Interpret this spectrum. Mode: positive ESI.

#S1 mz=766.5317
large [>25%]: 86.0956 [C5H12N+]; 146.9807 [C2H5NaO4P+]; 583.4673 | small [<25%]: 57.0694 [C4H9+]; 67.0537 [C5H7+]; 69.0692 [C5H9+]; 71.0848 [C5H11+]; 81.0691 [C6H9+]; 95.0848 [C7H11+]; 184.0726; 561.4855; 707.4587 [C38H69NaO8P+ (C3H9N lost)]; 766.5316 [C41H78NNaO8P+ (precursor)]
Assignment: Ion C41H78NNaO8P+, likely [M+Na]+ of C41H78NO8P; structure open. Class: Glycerophospholipids. (p = 0.98). Retention 16.9 min.

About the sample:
Organism: Homo sapiens
Instrument: Orbitrap Fusion Lumos
Preparation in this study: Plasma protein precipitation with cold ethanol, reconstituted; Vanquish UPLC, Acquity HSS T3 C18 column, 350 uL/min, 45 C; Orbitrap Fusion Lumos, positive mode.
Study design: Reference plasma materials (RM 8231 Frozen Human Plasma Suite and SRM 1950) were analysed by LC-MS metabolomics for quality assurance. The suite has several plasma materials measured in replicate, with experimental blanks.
Sample: extract: cold ethanol protein precipitation; method: C18 HSS T3, positive mode; material: plasma (NIST SRM 1950)
Project: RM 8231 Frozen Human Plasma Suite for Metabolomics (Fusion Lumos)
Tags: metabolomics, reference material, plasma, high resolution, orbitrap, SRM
